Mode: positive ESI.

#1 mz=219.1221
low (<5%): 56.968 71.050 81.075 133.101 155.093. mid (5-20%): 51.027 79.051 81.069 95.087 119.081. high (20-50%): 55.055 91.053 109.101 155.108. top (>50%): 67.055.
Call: Main product ions: 155.108 C9H15O2+, 109.101 C8H13+, 81.069 C6H9+, 67.055 C5H7+, 55.055 C4H7+. Ion C10H19O5+, likely [M+H]+ of C10H18O5; structure open. RT 681 s.
Structure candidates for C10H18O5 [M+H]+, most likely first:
- 2-Hydroxydecanedioic acid, O=C(O)CCCCCCCC(O)C(=O)O (29%)
- not listed (71%)

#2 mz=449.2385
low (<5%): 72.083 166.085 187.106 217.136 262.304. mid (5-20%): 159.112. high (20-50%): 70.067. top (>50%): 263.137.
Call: Ion C22H33N4O6+, likely [M+H]+ of C22H32N4O6; structure open. Likely class: Carboxylic acids and derivatives. RT 670 s.
Structure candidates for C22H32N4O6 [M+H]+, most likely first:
- CC(C)C(NC(=O)C(N)CO)C(=O)N1CCCC1C(=O)NC(Cc1ccccc1)C(=O)O (in silico) (21%)
- not listed (79%)

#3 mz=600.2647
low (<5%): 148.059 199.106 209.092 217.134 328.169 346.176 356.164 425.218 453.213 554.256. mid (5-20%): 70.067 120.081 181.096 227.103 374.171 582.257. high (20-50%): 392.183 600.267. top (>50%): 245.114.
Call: Main product ions: 582.257 C29H36N5O8+, 245.114 C10H17N2O5+, 227.103 C10H15N2O4+, 120.081 C8H10N+. Ion C29H38N5O9+, likely [M+H]+ of C29H37N5O9; structure open. RT 678 s.
Structure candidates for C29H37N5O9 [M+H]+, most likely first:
- O=C(O)CCC(NC(=O)C1CCCN1C(=O)C(Cc1ccccc1)NC(=O)C1CCCN1C(=O)C1CCC(=O)N1)C(=O)O (in silico) (15%)
- not listed (85%)

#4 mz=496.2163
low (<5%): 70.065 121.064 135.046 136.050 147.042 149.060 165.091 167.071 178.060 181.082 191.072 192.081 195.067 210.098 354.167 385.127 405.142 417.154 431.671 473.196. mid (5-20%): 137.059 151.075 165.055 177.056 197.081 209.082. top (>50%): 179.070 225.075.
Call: Main product ions: 225.075 C11H13O5+, 209.082 C11H13O4+, 179.070 C10H11O3+, 137.059 C8H9O2+. Ion C24H34NO10+, likely [M+NH4]+ of C24H30O10; structure open. RT 679 s.

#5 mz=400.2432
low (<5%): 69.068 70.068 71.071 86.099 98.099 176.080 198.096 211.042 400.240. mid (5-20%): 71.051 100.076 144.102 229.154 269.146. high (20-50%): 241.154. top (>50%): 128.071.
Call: Ion C19H34N3O6+, likely [M+H]+ of C19H33N3O6; structure open. RT 671 s.

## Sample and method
Source given for the study: vinegar
Instrument: Agilent 5977B,  TripleTOF5600
Material: commercial vinegar
Title: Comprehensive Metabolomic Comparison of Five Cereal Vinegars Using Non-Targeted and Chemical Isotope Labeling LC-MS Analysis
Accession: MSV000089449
